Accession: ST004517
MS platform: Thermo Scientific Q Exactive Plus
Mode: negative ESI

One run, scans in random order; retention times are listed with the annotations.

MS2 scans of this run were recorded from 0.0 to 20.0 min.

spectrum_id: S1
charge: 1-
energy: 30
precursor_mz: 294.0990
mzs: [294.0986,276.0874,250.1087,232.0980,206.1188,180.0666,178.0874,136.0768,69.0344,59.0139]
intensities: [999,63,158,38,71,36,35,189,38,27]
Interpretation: Ion C14H16NO6-, likely [M-H]- of C14H17NO6; structure open. (p = 0.98). Retention time: 6.7 min.
Peak formulas, by exact mass: 59.0139: C2H3O2- | 69.0344: C4H5O- | 136.0768: C8H10NO- | 178.0874: C10H12NO2- | 180.0666: C9H10NO3- | 206.1188: C12H16NO2- | 232.0980: C13H14NO3- | 250.1087: C13H16NO4- | 276.0874: C14H14NO5- | 294.0986: precursor

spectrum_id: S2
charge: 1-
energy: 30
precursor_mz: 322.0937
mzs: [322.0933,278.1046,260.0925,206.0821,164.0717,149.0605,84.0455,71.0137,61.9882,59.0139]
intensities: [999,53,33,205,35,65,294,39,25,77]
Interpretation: Ion formula probably C15H16NO7-. (p = 0.70). Retention time: 5.6 min.
Peak formulas, by exact mass: 59.0139: C2H3O2- | 71.0137: C3H3O2- | 84.0455: C4H6NO- | 149.0605: C9H9O2- | 164.0717: C9H10NO2- | 206.0821: C11H12NO3- | 260.0925: C14H14NO4- | 322.0933: precursor
Possible structures for C15H17NO7 [M-H]- (probability): COc1ccc(C=CC(=O)NC(CC(=O)O)C(=O)O)cc1OC, p=16% | not listed, p=84%

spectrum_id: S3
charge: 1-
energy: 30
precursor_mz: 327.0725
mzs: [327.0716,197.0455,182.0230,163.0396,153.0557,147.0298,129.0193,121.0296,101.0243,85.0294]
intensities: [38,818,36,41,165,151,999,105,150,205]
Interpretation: Ion formula C14H15O9-; adduct and structure open. (p = 1.00). Retention time: 6.8 min.
Peak formulas, by exact mass: 85.0294: C4H5O2- | 101.0243: C4H5O3- | 121.0296: C7H5O2- | 129.0193: C5H5O4- | 147.0298: C5H7O5- | 153.0557: C8H9O3- | 163.0396: C9H7O3- | 197.0455: C9H9O5- | 327.0716: precursor

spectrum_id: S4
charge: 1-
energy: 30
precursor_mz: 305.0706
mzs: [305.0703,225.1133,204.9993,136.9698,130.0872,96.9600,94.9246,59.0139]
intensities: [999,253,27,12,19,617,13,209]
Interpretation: Ion C12H17O7S-, likely [M-H]- of C12H18O7S; structure open. (p = 1.00). Retention time: 5.6 min.
Peak formulas, by exact mass: 59.0139: C2H3O2- | 96.9600: HO4S- | 225.1133: C12H17O4- | 305.0703: precursor
Possible structures for C12H18O7S [M-H]- (probability): Sulfo jasmonate, O=C(O)CC1CCC(=O)C1CC=CCCOS(=O)(=O)O, p=30% | CC(C=CCC1C(=O)CCC1CC(=O)O)OS(=O)(=O)O, p=7% | not listed, p=63%

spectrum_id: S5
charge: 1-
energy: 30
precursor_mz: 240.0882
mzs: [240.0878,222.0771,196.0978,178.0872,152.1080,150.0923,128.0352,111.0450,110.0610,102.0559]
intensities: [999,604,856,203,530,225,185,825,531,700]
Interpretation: Ion C11H14NO5-, likely [M-H]- of C11H15NO5; structure open. Likely class: Carboxylic acids and derivatives. (p = 0.99). Retention time: 6.4 min.
Peak formulas, by exact mass: 102.0559: C4H8NO2- | 110.0610: C6H8NO- | 111.0450: C6H7O2- | 128.0352: C5H6NO3- | 150.0923: C9H12NO- | 152.1080: C9H14NO- | 178.0872: C10H12NO2- | 196.0978: C10H14NO3- | 222.0771: C11H12NO4- | 240.0878: precursor
Possible structures for C11H15NO5 [M-H]- (probability): 2-[[(2E,4E)-hexa-2,4-dienoyl]amino]pentanedioic acid, CC=CC=CC(=O)NC(CCC(=O)O)C(=O)O, p=37% | 2-(cyclopent-3-ene-1-carbonylamino)pentanedioic acid, O=C(O)CCC(NC(=O)C1CC=CC1)C(=O)O, p=17% | not listed, p=46%

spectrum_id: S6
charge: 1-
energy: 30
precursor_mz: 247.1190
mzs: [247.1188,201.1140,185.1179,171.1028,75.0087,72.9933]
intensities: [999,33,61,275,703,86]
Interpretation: Ion formula C11H19O6-; adduct and structure open. (p = 1.00). Retention time: 6.6 min.
Peak formulas, by exact mass: 72.9933: C2HO3- | 75.0087: C2H3O3- | 171.1028: C9H15O3- | 185.1179: C10H17O3- | 201.1140: C10H17O4- | 247.1188: precursor

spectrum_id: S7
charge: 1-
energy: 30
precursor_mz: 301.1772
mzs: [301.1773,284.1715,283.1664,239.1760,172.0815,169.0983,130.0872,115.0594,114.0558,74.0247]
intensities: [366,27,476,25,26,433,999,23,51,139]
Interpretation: Ion C14H25N2O5-, likely [M-H]- of C14H26N2O5; structure open. (p = 0.99). Retention time: 6.2 min.
Peak formulas, by exact mass: 74.0247: C2H4NO2- | 114.0558: C5H8NO2- | 130.0872: C6H12NO2- | 169.0983: C8H13N2O2- | 283.1664: C14H23N2O4- | 301.1773: precursor

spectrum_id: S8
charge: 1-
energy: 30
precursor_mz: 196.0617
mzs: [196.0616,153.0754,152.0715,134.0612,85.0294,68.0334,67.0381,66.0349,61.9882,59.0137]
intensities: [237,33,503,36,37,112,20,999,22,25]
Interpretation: Ion C9H10NO4-, likely [M-H]- of C9H11NO4; structure open. (p = 0.93). Retention time: 6.2 min.
Peak formulas, by exact mass: 66.0349: C4H4N- | 152.0715: C8H10NO2- | 196.0616: precursor
Possible structures for C9H11NO4 [M-H]- (probability): 2-pyrrol-1-ylpentanedioic acid, O=C(O)CCC(C(=O)O)n1cccc1, p=16% | not listed, p=84%

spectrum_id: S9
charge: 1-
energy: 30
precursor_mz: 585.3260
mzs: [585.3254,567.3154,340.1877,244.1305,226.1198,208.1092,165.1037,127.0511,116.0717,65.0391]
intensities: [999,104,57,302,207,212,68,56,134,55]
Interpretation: Ion C26H45N6O9-, likely [M-H]- of C26H46N6O9; structure open. (p = 0.98). Retention time: 6.8 min.
Peak formulas, by exact mass: 65.0391: C5H5- | 116.0717: C5H10NO2- | 127.0511: C5H7N2O2- | 165.1037: C9H13N2O- | 208.1092: C10H14N3O2- | 226.1198: C10H16N3O3- | 244.1305: C10H18N3O4- | 340.1877: C16H26N3O5- | 567.3154: C26H43N6O8- | 585.3254: precursor

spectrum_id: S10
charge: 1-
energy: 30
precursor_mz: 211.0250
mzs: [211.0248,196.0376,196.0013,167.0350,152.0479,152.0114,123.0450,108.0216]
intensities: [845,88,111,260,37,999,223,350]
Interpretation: Ion formula C9H7O6-; adduct and structure open. (p = 1.00). Retention time: 5.7 min.
Peak formulas, by exact mass: 108.0216: C6H4O2-• | 123.0450: C7H7O2- | 152.0114: C7H4O4-• | 167.0350: C8H7O4- | 211.0248: precursor

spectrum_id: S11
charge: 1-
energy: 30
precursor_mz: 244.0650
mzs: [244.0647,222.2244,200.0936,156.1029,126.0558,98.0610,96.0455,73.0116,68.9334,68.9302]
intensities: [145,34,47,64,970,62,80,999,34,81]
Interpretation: Ion C10H14NO4S-, likely [M-H]- of C10H15NO4S; structure open. (p = 0.95). Retention time: 6.5 min.
Peak formulas, by exact mass: 73.0116: C3H5S- | 96.0455: C5H6NO- | 98.0610: C5H8NO- | 126.0558: C6H8NO2- | 156.1029: C8H14NO2- | 200.0936: C9H14NO4- | 244.0647: precursor

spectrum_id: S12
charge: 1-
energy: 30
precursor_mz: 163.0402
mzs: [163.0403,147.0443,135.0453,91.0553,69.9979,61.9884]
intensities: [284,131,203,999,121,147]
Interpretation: Ion formula C9H7O3-; adduct and structure open. (p = 1.00). Retention time: 6.1 min.
Peak formulas, by exact mass: 91.0553: C7H7- | 135.0453: C8H7O2- | 163.0403: precursor

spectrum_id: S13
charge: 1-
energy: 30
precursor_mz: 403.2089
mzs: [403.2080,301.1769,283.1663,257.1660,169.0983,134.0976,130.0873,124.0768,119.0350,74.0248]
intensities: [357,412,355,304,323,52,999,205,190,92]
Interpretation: Ion C18H31N2O8-, likely [M-H]- of C18H32N2O8; structure open. (p = 0.94). Retention time: 6.6 min.
Peak formulas, by exact mass: 74.0248: C2H4NO2- | 119.0350: C4H7O4- | 124.0768: C7H10NO- | 130.0873: C6H12NO2- | 134.0976: C9H12N- | 169.0983: C8H13N2O2- | 257.1660: C16H21N2O- | 283.1663: C14H23N2O4- | 301.1769: C14H25N2O5- | 403.2080: precursor

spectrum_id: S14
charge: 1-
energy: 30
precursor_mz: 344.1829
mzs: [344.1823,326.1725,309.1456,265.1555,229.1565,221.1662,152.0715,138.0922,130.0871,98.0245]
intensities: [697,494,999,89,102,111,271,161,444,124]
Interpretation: Ion C15H26N3O6-, likely [M-H]- of C15H27N3O6; structure open. (p = 0.98). Retention time: 5.6 min.
Peak formulas, by exact mass: 98.0245: C4H4NO2- | 130.0871: C6H12NO2- | 138.0922: C8H12NO- | 152.0715: C8H10NO2- | 221.1662: C13H21N2O- | 229.1565: C11H21N2O3- | 265.1555: C14H21N2O3- | 309.1456: C15H21N2O5- | 326.1725: C15H24N3O5- | 344.1823: precursor
Possible structures for C15H27N3O6 [M-H]- (probability): Asp-Leu-Val, CC(C)CC(NC(=O)C(N)CC(=O)O)C(=O)NC(C(=O)O)C(C)C, p=8% | Asp-Val-Ile, CCC(C)C(NC(=O)C(NC(=O)C(N)CC(=O)O)C(C)C)C(=O)O, p=7% | Asp-Val-Leu, CC(C)CC(NC(=O)C(NC(=O)C(N)CC(=O)O)C(C)C)C(=O)O, p=6% | Asp-Ile-Val, CCC(C)C(NC(=O)C(N)CC(=O)O)C(=O)NC(C(=O)O)C(C)C, p=4% | not listed, p=75%

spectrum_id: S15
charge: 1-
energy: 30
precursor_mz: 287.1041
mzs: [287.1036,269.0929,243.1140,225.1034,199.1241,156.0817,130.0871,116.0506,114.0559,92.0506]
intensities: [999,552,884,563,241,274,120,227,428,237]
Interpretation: Ion C15H15N2O4-, likely [M-H]- of C15H16N2O4; structure open. (p = 0.99). Retention time: 6.1 min.
Peak formulas, by exact mass: 92.0506: C6H6N- | 114.0559: C5H8NO2- | 116.0506: C8H6N- | 156.0817: C11H10N- | 199.1241: C13H15N2- | 225.1034: C14H13N2O- | 243.1140: C14H15N2O2- | 269.0929: C15H13N2O3- | 287.1036: precursor
Possible structures for C15H16N2O4 [M-H]- (probability): O=C(O)CCC1NC(C(=O)O)Cc2c1[nH]c1ccccc21, p=35% | CC1(CC(=O)O)NC(C(=O)O)Cc2c1[nH]c1ccccc21 (in silico), p=3% | not listed, p=62%

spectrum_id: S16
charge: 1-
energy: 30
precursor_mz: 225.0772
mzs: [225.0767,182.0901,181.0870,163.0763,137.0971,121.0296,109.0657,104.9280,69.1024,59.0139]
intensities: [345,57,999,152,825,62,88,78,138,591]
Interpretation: Ion C11H13O5-, likely [M-H]- of C11H14O5; structure open. (p = 0.89). Retention time: 5.8 min.
Peak formulas, by exact mass: 59.0139: C2H3O2- | 109.0657: C7H9O- | 121.0296: C7H5O2- | 137.0971: C9H13O- | 163.0763: C10H11O2- | 181.0870: C10H13O3- | 225.0767: precursor

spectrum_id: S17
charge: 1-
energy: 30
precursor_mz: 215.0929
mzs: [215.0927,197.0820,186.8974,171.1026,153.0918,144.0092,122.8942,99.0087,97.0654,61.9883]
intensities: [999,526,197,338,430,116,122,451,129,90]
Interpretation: Ion formula C10H15O5-; adduct and structure open. (p = 1.00). Retention time: 6.5 min.
Peak formulas, by exact mass: 97.0654: C6H9O- | 99.0087: C4H3O3- | 153.0918: C9H13O2- | 171.1026: C9H15O3- | 197.0820: C10H13O4- | 215.0927: precursor

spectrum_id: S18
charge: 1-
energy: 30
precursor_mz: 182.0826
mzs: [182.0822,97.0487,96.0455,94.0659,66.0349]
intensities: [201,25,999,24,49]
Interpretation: Ion C9H12NO3-, likely [M-H]- of C9H13NO3; structure open. (p = 0.89). Retention time: 6.0 min.
Peak formulas, by exact mass: 66.0349: C4H4N- | 96.0455: C5H6NO- | 182.0822: precursor

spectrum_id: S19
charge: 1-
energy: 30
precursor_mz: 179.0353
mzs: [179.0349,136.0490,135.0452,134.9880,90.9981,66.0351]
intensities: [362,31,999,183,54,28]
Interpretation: Ion C9H7O4-, likely [M-H]- of C9H8O4; structure open. (p = 0.99). Retention time: 5.7 min.
Peak formulas, by exact mass: 135.0452: C8H7O2- | 179.0349: precursor

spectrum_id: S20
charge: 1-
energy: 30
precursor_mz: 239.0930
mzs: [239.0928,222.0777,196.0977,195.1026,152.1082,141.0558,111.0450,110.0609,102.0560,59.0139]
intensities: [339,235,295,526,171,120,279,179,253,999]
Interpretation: Ion C12H15O5-, likely [M-H]- of C12H16O5; structure open. (p = 0.95). Retention time: 6.5 min.
Peak formulas, by exact mass: 59.0139: C2H3O2- | 111.0450: C6H7O2- | 141.0558: C7H9O3- | 195.1026: C11H15O3- | 239.0928: precursor

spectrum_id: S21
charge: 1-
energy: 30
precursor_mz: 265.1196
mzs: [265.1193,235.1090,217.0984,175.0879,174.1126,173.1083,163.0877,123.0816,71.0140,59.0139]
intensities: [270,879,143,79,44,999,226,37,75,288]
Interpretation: Ion formula probably C13H17N2O4-. (p = 0.51). Retention time: 5.7 min.
Peak formulas, by exact mass: 59.0139: C2H3O2- | 71.0140: C3H3O2- | 163.0877: C9H11N2O- | 173.1083: C11H13N2- | 175.0879: C10H11N2O- | 217.0984: C12H13N2O2- | 235.1090: C12H15N2O3- | 265.1193: precursor

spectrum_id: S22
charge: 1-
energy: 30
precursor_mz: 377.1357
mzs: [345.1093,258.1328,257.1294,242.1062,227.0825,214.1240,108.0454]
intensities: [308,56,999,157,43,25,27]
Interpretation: Ion formula probably C18H21N2O7-. (p = 0.66). Retention time: 6.3 min.
Peak formulas, by exact mass: 227.0825: C13H11N2O2- | 242.1062: C14H14N2O2-• | 257.1294: C15H17N2O2- | 345.1093: C17H17N2O6-

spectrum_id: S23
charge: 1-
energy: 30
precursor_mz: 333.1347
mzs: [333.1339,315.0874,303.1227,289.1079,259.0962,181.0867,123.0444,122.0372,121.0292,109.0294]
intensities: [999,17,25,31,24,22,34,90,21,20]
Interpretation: Ion formula C18H21O6-; adduct and structure open. (p = 0.96). Retention time: 6.8 min.
Peak formulas, by exact mass: 109.0294: C6H5O2- | 121.0292: C7H5O2- | 122.0372: C7H6O2-• | 123.0444: C7H7O2- | 181.0867: C10H13O3- | 289.1079: C16H17O5- | 303.1227: C17H19O5- | 333.1339: precursor

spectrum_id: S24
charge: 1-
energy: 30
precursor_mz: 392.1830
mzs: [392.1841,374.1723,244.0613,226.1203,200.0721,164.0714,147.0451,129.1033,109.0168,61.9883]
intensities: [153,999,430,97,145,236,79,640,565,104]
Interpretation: Ion formula C19H26N3O6-; adduct and structure open. (p = 1.00). Retention time: 6.3 min.
Peak formulas, by exact mass: 109.0168: C5H3NO2-• | 129.1033: C6H13N2O- | 147.0451: C9H7O2- | 164.0714: C9H10NO2- | 200.0721: C12H10NO2- | 226.1203: C10H16N3O3- | 244.0613: C13H10NO4- | 374.1723: C19H24N3O5- | 392.1841: precursor

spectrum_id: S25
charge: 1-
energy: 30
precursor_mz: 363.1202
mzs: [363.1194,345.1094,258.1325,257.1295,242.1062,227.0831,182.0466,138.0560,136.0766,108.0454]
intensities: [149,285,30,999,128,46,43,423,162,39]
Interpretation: Ion formula probably C17H19N2O7-. (p = 0.57). Retention time: 5.8 min.
Peak formulas, by exact mass: 136.0766: C8H10NO- | 138.0560: C7H8NO2- | 182.0466: C8H8NO4- | 227.0831: C13H11N2O2- | 242.1062: C14H14N2O2-• | 257.1295: C15H17N2O2- | 345.1094: C17H17N2O6- | 363.1194: precursor

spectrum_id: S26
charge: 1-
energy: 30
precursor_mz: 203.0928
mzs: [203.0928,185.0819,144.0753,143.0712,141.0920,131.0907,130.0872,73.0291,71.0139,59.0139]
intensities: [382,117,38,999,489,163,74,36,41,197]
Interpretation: Ion formula C9H15O5-; adduct and structure open. (p = 1.00). Retention time: 5.6 min.
Peak formulas, by exact mass: 59.0139: C2H3O2- | 71.0139: C3H3O2- | 141.0920: C8H13O2- | 143.0712: C7H11O3- | 185.0819: C9H13O4- | 203.0928: precursor

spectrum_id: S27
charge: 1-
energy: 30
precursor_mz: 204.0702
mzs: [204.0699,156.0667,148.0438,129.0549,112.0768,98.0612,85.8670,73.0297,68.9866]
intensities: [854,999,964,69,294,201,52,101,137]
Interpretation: Ion formula C8H14NO3S-; adduct and structure open. (p = 1.00). Retention time: 5.9 min.
Peak formulas, by exact mass: 73.0297: C3H5O2- | 98.0612: C5H8NO- | 112.0768: C6H10NO- | 129.0549: C6H9O3- | 148.0438: C5H10NO2S- | 156.0667: C7H10NO3- | 204.0699: precursor

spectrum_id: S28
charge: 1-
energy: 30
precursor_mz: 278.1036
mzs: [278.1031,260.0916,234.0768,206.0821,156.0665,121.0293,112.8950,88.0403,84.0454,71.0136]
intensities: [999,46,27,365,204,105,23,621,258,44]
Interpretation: Ion C14H16NO5-, likely [M-H]- of C14H17NO5; structure open. (p = 0.98). Retention time: 6.5 min.
Peak formulas, by exact mass: 71.0136: C3H3O2- | 84.0454: C4H6NO- | 88.0403: C3H6NO2- | 121.0293: C7H5O2- | 156.0665: C7H10NO3- | 206.0821: C11H12NO3- | 234.0768: C12H12NO4- | 260.0916: C14H14NO4- | 278.1031: precursor
Possible structures for C14H17NO5 [M-H]- (probability): O=C(O)CCNC(=O)C=CCCc1ccc(O)c(O)c1 (in silico), p=13% | not listed, p=87%

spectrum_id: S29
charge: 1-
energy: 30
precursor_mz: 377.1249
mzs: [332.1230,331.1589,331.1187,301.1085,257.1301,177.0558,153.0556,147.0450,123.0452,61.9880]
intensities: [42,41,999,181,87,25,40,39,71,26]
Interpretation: Ion formula C19H21O8-; adduct and structure open. (p = 1.00). Retention time: 5.9 min.
Peak formulas, by exact mass: 123.0452: C7H7O2- | 301.1085: C17H17O5- | 331.1187: C18H19O6-

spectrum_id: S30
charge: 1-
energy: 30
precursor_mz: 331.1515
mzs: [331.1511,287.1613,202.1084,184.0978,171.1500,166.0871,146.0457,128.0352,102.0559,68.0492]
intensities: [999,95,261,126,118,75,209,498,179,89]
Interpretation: Ion formula C14H23N2O7-; adduct and structure open. (p = 1.00). Retention time: 5.9 min.
Peak formulas, by exact mass: 102.0559: C4H8NO2- | 128.0352: C5H6NO3- | 146.0457: C5H8NO4- | 166.0871: C9H12NO2- | 171.1500: C9H19N2O- | 184.0978: C9H14NO3- | 202.1084: C9H16NO4- | 287.1613: C13H23N2O5- | 331.1511: precursor

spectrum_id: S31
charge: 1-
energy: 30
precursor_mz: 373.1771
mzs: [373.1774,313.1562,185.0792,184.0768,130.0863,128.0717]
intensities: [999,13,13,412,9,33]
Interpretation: Ion formula probably C20H25N2O5-. (p = 0.55). Retention time: 6.7 min.
Peak formulas, by exact mass: 128.0717: C6H10NO2- | 184.0768: C12H10NO- | 373.1774: precursor

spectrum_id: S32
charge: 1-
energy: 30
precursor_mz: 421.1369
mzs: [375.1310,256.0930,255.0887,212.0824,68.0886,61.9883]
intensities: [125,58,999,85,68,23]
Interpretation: Ion formula C18H21N4O8-; adduct and structure open. (p = 1.00). Retention time: 5.9 min.
Peak formulas, by exact mass: 212.0824: C12H10N3O- | 255.0887: C13H11N4O2- | 375.1310: C17H19N4O6-

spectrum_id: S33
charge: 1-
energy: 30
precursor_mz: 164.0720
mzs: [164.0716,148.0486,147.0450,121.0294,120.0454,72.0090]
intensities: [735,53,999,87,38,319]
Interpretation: Ion formula C9H10NO2-; adduct and structure open. May be an in-source fragment. (p = 1.00). Retention time: 6.4 min.
Peak formulas, by exact mass: 72.0090: C2H2NO2- | 121.0294: C7H5O2- | 147.0450: C9H7O2- | 164.0716: precursor

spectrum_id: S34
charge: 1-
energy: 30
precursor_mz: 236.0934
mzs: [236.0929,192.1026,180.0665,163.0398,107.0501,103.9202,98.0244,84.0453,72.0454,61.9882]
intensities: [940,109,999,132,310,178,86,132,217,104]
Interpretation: Ion formula C12H14NO4-; adduct and structure open. Likely class: Carboxylic acids and derivatives. (p = 1.00). Retention time: 5.6 min.
Peak formulas, by exact mass: 72.0454: C3H6NO- | 84.0453: C4H6NO- | 98.0244: C4H4NO2- | 107.0501: C7H7O- | 163.0398: C9H7O3- | 180.0665: C9H10NO3- | 192.1026: C11H14NO2- | 236.0929: precursor

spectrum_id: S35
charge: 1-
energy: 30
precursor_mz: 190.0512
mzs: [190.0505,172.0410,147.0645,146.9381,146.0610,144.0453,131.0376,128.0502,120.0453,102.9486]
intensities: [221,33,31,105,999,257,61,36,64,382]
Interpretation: Ion formula C10H8NO3-; adduct and structure open. (p = 1.00). Retention time: 6.3 min.
Peak formulas, by exact mass: 120.0453: C7H6NO- | 144.0453: C9H6NO- | 146.0610: C9H8NO- | 190.0505: precursor
